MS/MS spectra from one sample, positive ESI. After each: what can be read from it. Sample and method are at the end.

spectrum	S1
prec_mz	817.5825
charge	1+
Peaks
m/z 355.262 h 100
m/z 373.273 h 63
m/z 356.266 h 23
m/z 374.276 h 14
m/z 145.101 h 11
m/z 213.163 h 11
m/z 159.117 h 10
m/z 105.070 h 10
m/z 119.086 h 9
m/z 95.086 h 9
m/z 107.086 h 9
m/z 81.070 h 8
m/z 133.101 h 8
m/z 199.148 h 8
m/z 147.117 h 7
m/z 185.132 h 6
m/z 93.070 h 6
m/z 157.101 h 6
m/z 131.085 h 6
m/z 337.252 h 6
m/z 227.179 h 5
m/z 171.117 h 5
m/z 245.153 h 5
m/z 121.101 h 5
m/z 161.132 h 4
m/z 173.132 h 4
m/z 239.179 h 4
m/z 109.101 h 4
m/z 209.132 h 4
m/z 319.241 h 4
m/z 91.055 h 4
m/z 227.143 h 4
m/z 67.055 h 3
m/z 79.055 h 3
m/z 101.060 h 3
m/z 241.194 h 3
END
Ion formula C48H81O10+; adduct and structure open. Confidence 1.00. RT 162 s.
Peak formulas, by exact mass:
  373.273 C24H37O3+
  355.262 C24H35O2+
  337.252 C24H33O+
  245.153 C16H21O2+
  239.179 C18H23+
  227.179 C17H23+
  213.163 C16H21+
  199.148 C15H19+
  185.132 C14H17+
  173.132 C13H17+
  171.117 C13H15+
  161.132 C12H17+
  159.117 C12H15+
  157.101 C12H13+
  147.117 C11H15+
  145.101 C11H13+
  133.101 C10H13+
  131.085 C10H11+
  121.101 C9H13+
  119.086 C9H11+
  109.101 C8H13+
  107.086 C8H11+
  105.070 C8H9+
  95.086 C7H11+
  93.070 C7H9+
  81.070 C6H9+
Possible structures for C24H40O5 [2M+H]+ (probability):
  Muricholic acid, CC(CCC(=O)O)C1CCC2C3C(O)C(O)C4CC(O)CCC4(C)C3CCC12C: 0.30
  3a,4b,7a-trihydroxy-5b-cholanoic acid, CC(CCC(=O)O)C1CCC2C3C(O)CC4C(O)C(O)CCC4(C)C3CCC12C: 0.03
  none of these: 0.67

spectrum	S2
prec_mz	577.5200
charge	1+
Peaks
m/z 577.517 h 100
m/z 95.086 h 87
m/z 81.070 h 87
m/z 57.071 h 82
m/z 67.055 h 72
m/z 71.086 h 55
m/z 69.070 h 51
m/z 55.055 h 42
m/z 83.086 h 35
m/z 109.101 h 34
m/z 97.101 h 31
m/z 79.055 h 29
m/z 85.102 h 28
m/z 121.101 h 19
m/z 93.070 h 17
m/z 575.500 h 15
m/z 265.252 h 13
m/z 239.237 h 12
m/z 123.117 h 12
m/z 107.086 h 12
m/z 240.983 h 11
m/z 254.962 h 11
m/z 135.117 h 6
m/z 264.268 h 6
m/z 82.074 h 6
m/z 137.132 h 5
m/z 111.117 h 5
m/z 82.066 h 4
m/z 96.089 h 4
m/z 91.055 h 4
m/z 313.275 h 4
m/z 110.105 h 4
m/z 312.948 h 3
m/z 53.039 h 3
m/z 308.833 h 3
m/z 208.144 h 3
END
Tentative composition C37H69O4+. RT 10 s.
Peak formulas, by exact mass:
  577.517 C37H69O4+ (precursor)
  313.275 C19H37O3+
  265.252 C18H33O+
  239.237 C16H31O+
  137.132 C10H17+
  135.117 C10H15+
  123.117 C9H15+
  121.101 C9H13+
  111.117 C8H15+
  109.101 C8H13+
  107.086 C8H11+
  97.101 C7H13+
  95.086 C7H11+
  93.070 C7H9+
  91.055 C7H7+
  85.102 C6H13+
  83.086 C6H11+
  81.070 C6H9+
  79.055 C6H7+
  71.086 C5H11+
  69.070 C5H9+
  67.055 C5H7+
  57.071 C4H9+
  55.055 C4H7+

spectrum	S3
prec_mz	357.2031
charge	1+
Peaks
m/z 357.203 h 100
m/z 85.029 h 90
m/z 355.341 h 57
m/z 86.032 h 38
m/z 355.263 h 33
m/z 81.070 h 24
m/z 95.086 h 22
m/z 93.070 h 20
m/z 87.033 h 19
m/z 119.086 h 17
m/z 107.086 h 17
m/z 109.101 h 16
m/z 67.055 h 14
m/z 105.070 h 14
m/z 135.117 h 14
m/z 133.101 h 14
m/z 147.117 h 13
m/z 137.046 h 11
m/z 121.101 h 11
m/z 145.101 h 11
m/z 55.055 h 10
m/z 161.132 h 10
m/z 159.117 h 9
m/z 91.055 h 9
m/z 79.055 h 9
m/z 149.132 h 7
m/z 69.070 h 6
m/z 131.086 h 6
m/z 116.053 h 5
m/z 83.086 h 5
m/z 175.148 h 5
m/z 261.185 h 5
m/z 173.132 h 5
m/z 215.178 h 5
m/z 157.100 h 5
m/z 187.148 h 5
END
Ion formula C20H30NaO4+; adduct and structure open. This ion alone may not settle the call. Confidence 0.90. RT 166 s.
Peak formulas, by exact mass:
  357.203 C20H30NaO4+ (precursor)
  261.185 C17H25O2+ (C3H5NaO2 lost)
  175.148 C13H19+
  173.132 C13H17+
  161.132 C12H17+
  159.117 C12H15+
  149.132 C11H17+
  147.117 C11H15+
  145.101 C11H13+
  135.117 C10H15+
  133.101 C10H13+
  131.086 C10H11+
  121.101 C9H13+
  119.086 C9H11+
  109.101 C8H13+
  107.086 C8H11+
  105.070 C8H9+
  95.086 C7H11+
  93.070 C7H9+
  91.055 C7H7+
  85.029 C4H5O2+
  83.086 C6H11+
  81.070 C6H9+
  79.055 C6H7+
  69.070 C5H9+
  67.055 C5H7+
  55.055 C4H7+

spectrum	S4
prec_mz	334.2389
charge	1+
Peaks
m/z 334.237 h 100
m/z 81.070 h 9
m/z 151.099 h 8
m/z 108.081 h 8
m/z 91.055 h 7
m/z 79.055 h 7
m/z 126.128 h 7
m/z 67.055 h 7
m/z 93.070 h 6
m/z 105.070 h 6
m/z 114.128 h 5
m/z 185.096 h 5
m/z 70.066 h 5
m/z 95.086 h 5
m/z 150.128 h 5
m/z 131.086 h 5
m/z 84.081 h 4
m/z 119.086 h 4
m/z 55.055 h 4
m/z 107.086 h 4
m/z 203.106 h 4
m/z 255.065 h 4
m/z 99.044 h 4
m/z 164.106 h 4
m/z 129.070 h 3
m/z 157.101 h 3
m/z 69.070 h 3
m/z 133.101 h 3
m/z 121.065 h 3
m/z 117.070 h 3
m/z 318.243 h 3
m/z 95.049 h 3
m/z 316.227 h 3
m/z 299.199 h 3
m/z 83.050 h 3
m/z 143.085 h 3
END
Tentative composition C20H32NO3+. Confidence 0.73. RT 148 s.
Peak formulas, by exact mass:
  334.237 C20H32NO3+ (precursor)
  316.227 C20H30NO2+ (H2O lost)
  203.106 C13H15O2+
  164.106 C10H14NO+
  157.101 C12H13+
  151.099 C9H13NO+•
  150.128 C10H16N+
  143.085 C11H11+
  133.101 C10H13+
  131.086 C10H11+
  129.070 C10H9+
  126.128 C8H16N+
  121.065 C8H9O+
  119.086 C9H11+
  117.070 C9H9+
  114.128 C7H16N+
  108.081 C7H10N+
  107.086 C8H11+
  105.070 C8H9+
  99.044 C5H7O2+
  95.086 C7H11+
  95.049 C6H7O+
  93.070 C7H9+
  91.055 C7H7+
  84.081 C5H10N+
  83.050 C5H7O+
  81.070 C6H9+
  79.055 C6H7+
  70.066 C4H8N+
  69.070 C5H9+
  67.055 C5H7+
  55.055 C4H7+

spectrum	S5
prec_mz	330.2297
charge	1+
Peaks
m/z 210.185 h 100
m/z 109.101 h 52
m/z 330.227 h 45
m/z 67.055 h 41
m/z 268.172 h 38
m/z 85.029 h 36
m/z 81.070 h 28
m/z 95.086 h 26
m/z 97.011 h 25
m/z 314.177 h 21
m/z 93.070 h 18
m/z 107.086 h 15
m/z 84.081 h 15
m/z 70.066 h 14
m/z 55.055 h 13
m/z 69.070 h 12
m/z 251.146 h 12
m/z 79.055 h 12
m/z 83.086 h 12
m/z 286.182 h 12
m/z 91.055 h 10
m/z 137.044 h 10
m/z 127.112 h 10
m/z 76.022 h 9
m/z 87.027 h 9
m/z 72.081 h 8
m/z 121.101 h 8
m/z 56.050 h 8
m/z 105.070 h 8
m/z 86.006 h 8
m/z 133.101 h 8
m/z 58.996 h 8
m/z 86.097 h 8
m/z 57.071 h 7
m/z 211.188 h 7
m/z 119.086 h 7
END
Ion formula C17H32NO5+; adduct and structure open. Confidence 0.91. RT 147 s.
Peak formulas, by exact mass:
  330.227 C17H32NO5+ (precursor)
  210.185 C13H24NO+
  137.044 C4H9O5+
  133.101 C10H13+
  127.112 C8H15O+
  121.101 C9H13+
  119.086 C9H11+
  109.101 C8H13+
  107.086 C8H11+
  105.070 C8H9+
  95.086 C7H11+
  93.070 C7H9+
  91.055 C7H7+
  86.097 C5H12N+
  85.029 C4H5O2+
  84.081 C5H10N+
  83.086 C6H11+
  81.070 C6H9+
  79.055 C6H7+
  72.081 C4H10N+
  70.066 C4H8N+
  69.070 C5H9+
  67.055 C5H7+
  57.071 C4H9+
  56.050 C3H6N+
  55.055 C4H7+

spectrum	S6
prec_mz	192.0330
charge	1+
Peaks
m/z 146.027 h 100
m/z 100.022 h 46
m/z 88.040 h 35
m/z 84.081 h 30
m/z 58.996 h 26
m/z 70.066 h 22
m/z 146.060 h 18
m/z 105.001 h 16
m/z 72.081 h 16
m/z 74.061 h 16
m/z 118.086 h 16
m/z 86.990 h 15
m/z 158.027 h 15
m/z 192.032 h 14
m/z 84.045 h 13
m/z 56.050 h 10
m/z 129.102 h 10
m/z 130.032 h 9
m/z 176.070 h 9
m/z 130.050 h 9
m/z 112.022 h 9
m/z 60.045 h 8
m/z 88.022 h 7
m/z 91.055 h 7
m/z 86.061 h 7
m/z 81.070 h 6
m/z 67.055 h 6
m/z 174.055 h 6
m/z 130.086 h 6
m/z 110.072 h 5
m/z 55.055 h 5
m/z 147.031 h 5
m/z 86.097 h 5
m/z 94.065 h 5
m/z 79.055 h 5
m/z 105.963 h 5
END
Likely formula C6H9NO4S ([M+H]+, ion C6H10NO4S+). Confidence 0.91. RT 24 s.
Peak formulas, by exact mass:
  192.032 C6H10NO4S+ (precursor)
  146.027 C5H8NO2S+ (CH2O2 lost)
  130.050 C5H8NO3+ (CH2OS lost)
  130.032 C5H8NOS+ (CH2O3 lost)
  112.022 C5H6NS+ (CH4O4 lost)
  105.001 C3H5O2S+ (C3H5NO2 lost)
  100.022 C4H6NS+ (C2H4O4 lost)
  94.065 C6H8N+ (H2O4S lost)
  88.040 C3H6NO2+
  88.022 C3H6NS+
  86.990 C3H3OS+
  86.061 C4H8NO+
  84.081 C5H10N+
  84.045 C4H6NO+
  81.070 C6H9+
  79.055 C6H7+
  74.061 C3H8NO+
  72.081 C4H10N+
  70.066 C4H8N+
  67.055 C5H7+
  60.045 C2H6NO+
  58.996 C2H3S+
  56.050 C3H6N+
  55.055 C4H7+
Possible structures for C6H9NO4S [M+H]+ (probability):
  2-methyl-1,3-thiazolidine-2,4-dicarboxylic acid, CC1(C(=O)O)NC(C(=O)O)CS1: 0.30
  thiomorpholine-3,5-dicarboxylic acid, O=C(O)C1CSCC(C(=O)O)N1: 0.16
  2-(carboxymethyl)-1,3-thiazolidine-4-carboxylic acid, O=C(O)CC1NC(C(=O)O)CS1: 0.11
  thiomorpholine-2,5-dicarboxylic acid, O=C(O)C1CSC(C(=O)O)CN1: 0.04
  none of these: 0.39

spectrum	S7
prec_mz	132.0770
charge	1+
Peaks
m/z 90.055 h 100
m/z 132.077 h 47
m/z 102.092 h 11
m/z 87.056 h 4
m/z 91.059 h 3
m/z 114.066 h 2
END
Ion formula C4H10N3O2+; adduct and structure open. Confidence 1.00. RT 15 s.
Peak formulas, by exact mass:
  132.077 C4H10N3O2+ (precursor)
  90.055 C3H8NO2+ (CH2N2 lost)
  87.056 C3H7N2O+ (CH3NO lost)

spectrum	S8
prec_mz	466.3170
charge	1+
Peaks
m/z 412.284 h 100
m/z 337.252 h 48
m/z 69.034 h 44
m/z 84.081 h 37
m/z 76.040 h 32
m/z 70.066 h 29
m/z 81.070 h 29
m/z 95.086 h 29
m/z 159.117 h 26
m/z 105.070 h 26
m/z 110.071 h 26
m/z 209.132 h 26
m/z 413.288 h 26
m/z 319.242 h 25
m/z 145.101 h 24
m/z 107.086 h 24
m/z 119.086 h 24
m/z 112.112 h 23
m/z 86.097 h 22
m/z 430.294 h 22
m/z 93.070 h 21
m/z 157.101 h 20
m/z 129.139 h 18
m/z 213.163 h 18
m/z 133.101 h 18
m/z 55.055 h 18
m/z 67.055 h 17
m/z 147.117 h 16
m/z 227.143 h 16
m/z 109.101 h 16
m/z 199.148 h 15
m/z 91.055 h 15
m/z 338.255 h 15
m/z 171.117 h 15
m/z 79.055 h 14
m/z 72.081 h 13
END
[M+H]+ of C26H43NO6. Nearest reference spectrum glycocholic acid, CC(CCC(=O)NCC(=O)O)C1CCC2C3C(O)CC4CC(O)CCC4(C)C3CC(O)C12C; the fit is partial, so an isomer is as likely. RT 156 s.
Peak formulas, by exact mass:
  412.284 C26H38NO3+ (3 H2O lost)
  337.252 C24H33O+
  319.242 C24H31+
  227.143 C16H19O+
  213.163 C16H21+
  209.132 C16H17+
  199.148 C15H19+
  171.117 C13H15+
  159.117 C12H15+
  157.101 C12H13+
  147.117 C11H15+
  145.101 C11H13+
  133.101 C10H13+
  119.086 C9H11+
  109.101 C8H13+
  107.086 C8H11+
  105.070 C8H9+
  95.086 C7H11+
  93.070 C7H9+
  91.055 C7H7+
  81.070 C6H9+
  79.055 C6H7+
  76.040 C2H6NO2+
  67.055 C5H7+
  55.055 C4H7+

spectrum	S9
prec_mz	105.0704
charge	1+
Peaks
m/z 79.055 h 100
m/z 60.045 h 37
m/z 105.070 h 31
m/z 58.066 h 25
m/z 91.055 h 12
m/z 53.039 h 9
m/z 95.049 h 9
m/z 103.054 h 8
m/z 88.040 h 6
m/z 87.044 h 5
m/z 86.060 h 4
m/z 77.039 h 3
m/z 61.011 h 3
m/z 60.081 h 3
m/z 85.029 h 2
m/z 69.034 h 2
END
Ion formula C8H9+; adduct and structure open. Possibly formed in the source. Confidence 0.94. RT 11 s.
Peak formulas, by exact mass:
  105.070 C8H9+ (precursor)
  91.055 C7H7+ (CH2 lost)
  79.055 C6H7+ (C2H2 lost)
  53.039 C4H5+ (C4H4 lost)

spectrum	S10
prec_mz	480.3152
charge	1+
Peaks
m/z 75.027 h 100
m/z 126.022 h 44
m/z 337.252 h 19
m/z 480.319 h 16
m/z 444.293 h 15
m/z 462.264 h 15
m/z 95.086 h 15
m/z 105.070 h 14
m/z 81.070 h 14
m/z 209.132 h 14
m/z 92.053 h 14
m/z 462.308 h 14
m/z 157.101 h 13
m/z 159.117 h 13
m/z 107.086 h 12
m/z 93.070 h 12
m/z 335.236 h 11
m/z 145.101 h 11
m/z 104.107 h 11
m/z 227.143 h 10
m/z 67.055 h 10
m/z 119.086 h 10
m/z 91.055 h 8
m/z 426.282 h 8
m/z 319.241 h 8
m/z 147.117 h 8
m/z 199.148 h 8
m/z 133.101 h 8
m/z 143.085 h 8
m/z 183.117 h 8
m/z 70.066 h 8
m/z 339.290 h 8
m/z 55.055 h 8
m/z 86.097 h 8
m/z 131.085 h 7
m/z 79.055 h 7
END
Likely formula C27H45NO4S ([M+H]+, ion C27H46NO4S+). Likely class: Steroids and steroid derivatives. Confidence 0.90. RT 160 s.
Peak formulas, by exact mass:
  480.319 C27H46NO4S+ (precursor)
  444.293 C27H42NO2S+ (2 H2O lost)
  426.282 C27H40NOS+ (3 H2O lost)
  339.290 C21H39O3+
  337.252 C24H33O+
  335.236 C24H31O+
  319.241 C24H31+
  227.143 C16H19O+
  209.132 C16H17+
  199.148 C15H19+
  183.117 C14H15+
  159.117 C12H15+
  157.101 C12H13+
  147.117 C11H15+
  145.101 C11H13+
  143.085 C11H11+
  133.101 C10H13+
  131.085 C10H11+
  126.022 C2H8NO3S+
  119.086 C9H11+
  107.086 C8H11+
  105.070 C8H9+
  104.107 C5H14NO+
  95.086 C7H11+
  93.070 C7H9+
  92.053 C3H10NS+
  91.055 C7H7+
  86.097 C5H12N+
  81.070 C6H9+
  79.055 C6H7+
  75.027 C3H7S+
  70.066 C4H8N+
  67.055 C5H7+
  55.055 C4H7+
Possible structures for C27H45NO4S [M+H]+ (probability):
  CSCCNC(=O)CCC(C)C1CCC2C3C(O)CC4CC(O)CCC4(C)C3CC(=O)C12C (in silico): 0.14
  none of these: 0.86

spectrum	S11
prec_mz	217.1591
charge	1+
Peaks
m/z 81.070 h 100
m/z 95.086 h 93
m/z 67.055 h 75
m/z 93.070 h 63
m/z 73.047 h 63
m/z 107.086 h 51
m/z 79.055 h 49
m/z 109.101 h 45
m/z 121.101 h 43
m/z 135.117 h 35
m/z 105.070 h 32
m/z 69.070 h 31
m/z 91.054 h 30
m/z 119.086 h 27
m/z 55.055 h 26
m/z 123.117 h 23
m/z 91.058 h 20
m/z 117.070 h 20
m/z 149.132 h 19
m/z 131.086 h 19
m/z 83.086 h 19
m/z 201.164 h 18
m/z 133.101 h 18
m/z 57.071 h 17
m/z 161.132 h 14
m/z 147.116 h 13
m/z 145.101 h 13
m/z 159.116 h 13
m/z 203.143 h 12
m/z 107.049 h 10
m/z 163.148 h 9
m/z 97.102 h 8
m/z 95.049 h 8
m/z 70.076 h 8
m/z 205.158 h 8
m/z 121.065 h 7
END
Ion formula C15H21O+; adduct and structure open. Confidence 0.98. RT 11 s.
Peak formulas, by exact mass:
  203.143 C14H19O+ (CH2 lost)
  163.148 C12H19+ (C3H2O lost)
  161.132 C12H17+ (C3H4O lost)
  159.116 C12H15+ (C3H6O lost)
  149.132 C11H17+ (C4H4O lost)
  147.116 C11H15+ (C4H6O lost)
  145.101 C11H13+ (C4H8O lost)
  135.117 C10H15+ (C5H6O lost)
  133.101 C10H13+ (C5H8O lost)
  131.086 C10H11+ (C5H10O lost)
  123.117 C9H15+ (C6H6O lost)
  121.101 C9H13+ (C6H8O lost)
  121.065 C8H9O+ (C7H12 lost)
  119.086 C9H11+ (C6H10O lost)
  117.070 C9H9+
  109.101 C8H13+
  107.086 C8H11+
  107.049 C7H7O+
  105.070 C8H9+
  97.102 C7H13+
  95.086 C7H11+
  95.049 C6H7O+
  93.070 C7H9+
  91.054 C7H7+
  83.086 C6H11+
  81.070 C6H9+
  79.055 C6H7+
  69.070 C5H9+
  67.055 C5H7+
  57.071 C4H9+
  55.055 C4H7+

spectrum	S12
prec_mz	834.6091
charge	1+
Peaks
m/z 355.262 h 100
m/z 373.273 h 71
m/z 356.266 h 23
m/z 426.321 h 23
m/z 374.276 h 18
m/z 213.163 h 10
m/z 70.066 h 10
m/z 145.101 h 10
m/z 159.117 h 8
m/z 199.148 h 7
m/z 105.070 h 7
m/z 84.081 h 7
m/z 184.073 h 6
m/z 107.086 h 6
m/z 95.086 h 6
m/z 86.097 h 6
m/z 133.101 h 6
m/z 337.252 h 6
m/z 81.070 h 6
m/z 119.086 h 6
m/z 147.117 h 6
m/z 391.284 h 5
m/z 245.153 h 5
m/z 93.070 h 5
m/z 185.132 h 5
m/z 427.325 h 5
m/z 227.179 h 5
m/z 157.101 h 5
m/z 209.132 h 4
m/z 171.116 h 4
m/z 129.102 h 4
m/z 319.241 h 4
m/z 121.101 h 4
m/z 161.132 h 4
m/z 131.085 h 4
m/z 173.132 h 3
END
Ion formula C48H84NO10+; adduct and structure open. Confidence 0.95. RT 162 s.
Peak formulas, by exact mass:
  426.321 C24H44NO5+
  391.284 C24H39O4+
  373.273 C24H37O3+
  355.262 C24H35O2+
  337.252 C24H33O+
  245.153 C16H21O2+
  213.163 C16H21+
  209.132 C16H17+
  199.148 C15H19+
  185.132 C14H17+
  171.116 C13H15+
  159.117 C12H15+
  157.101 C12H13+
  147.117 C11H15+
  145.101 C11H13+
  133.101 C10H13+
  119.086 C9H11+
  107.086 C8H11+
  105.070 C8H9+
  95.086 C7H11+
  93.070 C7H9+
  81.070 C6H9+

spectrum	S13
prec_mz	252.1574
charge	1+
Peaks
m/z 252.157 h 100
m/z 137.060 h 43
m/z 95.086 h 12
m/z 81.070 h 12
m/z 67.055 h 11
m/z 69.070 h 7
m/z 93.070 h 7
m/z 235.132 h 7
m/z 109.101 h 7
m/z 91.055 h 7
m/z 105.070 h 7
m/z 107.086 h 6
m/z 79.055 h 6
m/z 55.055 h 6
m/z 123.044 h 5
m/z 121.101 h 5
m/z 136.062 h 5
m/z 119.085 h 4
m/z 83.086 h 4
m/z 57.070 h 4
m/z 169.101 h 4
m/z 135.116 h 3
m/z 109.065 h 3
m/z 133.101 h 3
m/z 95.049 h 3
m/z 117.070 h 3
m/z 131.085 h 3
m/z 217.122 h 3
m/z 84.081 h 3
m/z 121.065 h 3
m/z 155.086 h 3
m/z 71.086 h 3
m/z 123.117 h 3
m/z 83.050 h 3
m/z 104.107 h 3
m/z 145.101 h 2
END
Ion formula C12H23NNaO3+; adduct and structure open. This ion alone may not settle the call. Confidence 0.94. RT 153 s.
Peak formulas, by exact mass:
  252.157 C12H23NNaO3+ (precursor)
  235.132 C12H20NaO3+ (NH3 lost)
  145.101 C11H13+
  137.060 C8H9O2+
  135.116 C10H15+
  133.101 C10H13+
  131.085 C10H11+
  123.117 C9H15+
  123.044 C7H7O2+
  121.101 C9H13+
  121.065 C8H9O+
  119.085 C9H11+
  117.070 C9H9+
  109.101 C8H13+
  109.065 C7H9O+
  107.086 C8H11+
  105.070 C8H9+
  104.107 C5H14NO+
  95.086 C7H11+
  95.049 C6H7O+
  93.070 C7H9+
  91.055 C7H7+
  84.081 C5H10N+
  83.086 C6H11+
  83.050 C5H7O+
  81.070 C6H9+
  79.055 C6H7+
  71.086 C5H11+
  69.070 C5H9+
  67.055 C5H7+
  57.070 C4H9+
  55.055 C4H7+

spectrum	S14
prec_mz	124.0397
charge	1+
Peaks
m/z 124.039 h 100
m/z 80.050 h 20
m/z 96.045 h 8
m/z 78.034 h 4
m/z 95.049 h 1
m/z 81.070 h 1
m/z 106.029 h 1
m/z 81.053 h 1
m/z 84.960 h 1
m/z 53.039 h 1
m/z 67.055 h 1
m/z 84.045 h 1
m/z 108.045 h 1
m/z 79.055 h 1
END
Ion formula C6H6NO2+; adduct and structure open. Confidence 1.00. RT 155 s.
Peak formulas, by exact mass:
  124.039 C6H6NO2+ (precursor)
  106.029 C6H4NO+ (H2O lost)
  96.045 C5H6NO+ (CO lost)
  80.050 C5H6N+ (CO2 lost)
  78.034 C5H4N+ (CH2O2 lost)

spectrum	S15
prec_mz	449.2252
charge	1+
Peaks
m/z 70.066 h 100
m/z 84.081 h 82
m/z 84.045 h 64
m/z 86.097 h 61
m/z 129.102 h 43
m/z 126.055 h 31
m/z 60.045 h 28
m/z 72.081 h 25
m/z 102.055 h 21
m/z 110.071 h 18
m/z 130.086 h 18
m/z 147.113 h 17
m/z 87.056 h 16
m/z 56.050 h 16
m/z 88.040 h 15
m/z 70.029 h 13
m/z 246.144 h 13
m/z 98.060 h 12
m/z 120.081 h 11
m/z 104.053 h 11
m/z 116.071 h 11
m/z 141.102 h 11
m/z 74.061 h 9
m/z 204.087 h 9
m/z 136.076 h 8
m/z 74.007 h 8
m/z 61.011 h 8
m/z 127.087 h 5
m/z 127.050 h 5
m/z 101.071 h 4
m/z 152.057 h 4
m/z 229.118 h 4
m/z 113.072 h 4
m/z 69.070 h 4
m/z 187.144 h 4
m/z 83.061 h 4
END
Likely formula C18H32N4O9 ([M+H]+, ion C18H33N4O9+). Confidence 0.93. RT 51 s.
Peak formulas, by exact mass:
  246.144 C10H20N3O4+
  229.118 C10H17N2O4+
  204.087 C8H14NO5+
  147.113 C6H15N2O2+
  141.102 C7H13N2O+
  136.076 C8H10NO+
  130.086 C6H12NO2+
  129.102 C6H13N2O+
  127.087 C6H11N2O+
  127.050 C5H7N2O2+
  126.055 C6H8NO2+
  120.081 C8H10N+
  116.071 C5H10NO2+
  110.071 C5H8N3+
  102.055 C4H8NO2+
  101.071 C4H9N2O+
  98.060 C5H8NO+
  88.040 C3H6NO2+
  87.056 C3H7N2O+
  86.097 C5H12N+
  84.081 C5H10N+
  84.045 C4H6NO+
  74.061 C3H8NO+
  72.081 C4H10N+
  70.066 C4H8N+
  70.029 C3H4NO+
  60.045 C2H6NO+
  56.050 C3H6N+

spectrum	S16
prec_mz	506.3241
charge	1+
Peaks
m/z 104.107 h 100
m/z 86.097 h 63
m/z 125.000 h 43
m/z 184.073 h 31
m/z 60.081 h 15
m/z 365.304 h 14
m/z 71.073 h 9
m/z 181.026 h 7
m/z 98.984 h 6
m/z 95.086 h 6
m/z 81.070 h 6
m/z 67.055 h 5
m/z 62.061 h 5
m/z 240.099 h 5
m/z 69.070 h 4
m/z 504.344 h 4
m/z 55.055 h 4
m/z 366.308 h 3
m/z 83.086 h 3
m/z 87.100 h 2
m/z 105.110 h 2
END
Ion formula C25H49NO7P+; adduct and structure open. Likely class: Glycerophospholipids. Confidence 1.00. RT 179 s.
Peak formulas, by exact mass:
  365.304 C23H41O3+
  240.099 C8H19NO5P+
  184.073 C5H15NO4P+
  181.026 C5H10O5P+
  125.000 C2H6O4P+
  104.107 C5H14NO+
  98.984 H4O4P+
  95.086 C7H11+
  86.097 C5H12N+
  81.070 C6H9+
  69.070 C5H9+
  67.055 C5H7+
  62.061 C2H8NO+
  60.081 C3H10N+

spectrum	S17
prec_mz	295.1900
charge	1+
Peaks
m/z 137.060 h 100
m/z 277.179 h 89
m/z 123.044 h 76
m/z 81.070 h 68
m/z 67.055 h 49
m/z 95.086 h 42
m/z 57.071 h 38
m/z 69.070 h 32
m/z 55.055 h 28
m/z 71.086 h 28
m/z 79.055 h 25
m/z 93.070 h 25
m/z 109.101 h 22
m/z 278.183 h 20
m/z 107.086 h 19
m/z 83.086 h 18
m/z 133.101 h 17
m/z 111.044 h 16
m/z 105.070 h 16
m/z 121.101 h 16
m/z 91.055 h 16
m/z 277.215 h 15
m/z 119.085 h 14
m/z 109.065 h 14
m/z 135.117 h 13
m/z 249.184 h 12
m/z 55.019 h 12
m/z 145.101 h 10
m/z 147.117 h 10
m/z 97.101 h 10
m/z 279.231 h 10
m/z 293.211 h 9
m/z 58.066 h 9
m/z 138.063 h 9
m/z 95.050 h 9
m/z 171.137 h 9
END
Ion formula C17H27O4+; adduct and structure open. Confidence 0.99. RT 164 s.
Peak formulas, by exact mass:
  277.179 C17H25O3+ (H2O lost)
  249.184 C16H25O2+ (CH2O2 lost)
  171.137 C10H19O2+
  147.117 C11H15+
  145.101 C11H13+
  137.060 C8H9O2+
  135.117 C10H15+
  133.101 C10H13+
  123.044 C7H7O2+
  121.101 C9H13+
  119.085 C9H11+
  111.044 C6H7O2+
  109.101 C8H13+
  109.065 C7H9O+
  107.086 C8H11+
  105.070 C8H9+
  97.101 C7H13+
  95.086 C7H11+
  95.050 C6H7O+
  93.070 C7H9+
  91.055 C7H7+
  83.086 C6H11+
  81.070 C6H9+
  79.055 C6H7+
  71.086 C5H11+
  69.070 C5H9+
  67.055 C5H7+
  57.071 C4H9+
  55.055 C4H7+
  55.019 C3H3O+

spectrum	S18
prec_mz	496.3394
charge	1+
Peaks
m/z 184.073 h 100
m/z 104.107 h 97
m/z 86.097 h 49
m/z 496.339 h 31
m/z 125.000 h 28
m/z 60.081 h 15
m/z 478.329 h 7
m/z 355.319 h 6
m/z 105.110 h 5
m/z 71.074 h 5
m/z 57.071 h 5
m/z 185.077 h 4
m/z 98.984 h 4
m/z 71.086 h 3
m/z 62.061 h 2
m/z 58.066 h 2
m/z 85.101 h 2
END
Ion formula C24H51NO7P+; adduct and structure open. Confidence 1.00. RT 185 s.
Peak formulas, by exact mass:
  496.339 C24H51NO7P+ (precursor)
  478.329 C24H49NO6P+ (H2O lost)
  184.073 C5H15NO4P+
  125.000 C2H6O4P+
  104.107 C5H14NO+
  86.097 C5H12N+
  60.081 C3H10N+
  57.071 C4H9+

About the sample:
Sample origin: Mus musculus
Acquired on: Q Exactive Plus
This injection: material: large intestine tissue; treatment: benznidazole; intestine segment position: B; health: acute Chagas disease (T. cruzi infected); time: 10 days of treatment
Title: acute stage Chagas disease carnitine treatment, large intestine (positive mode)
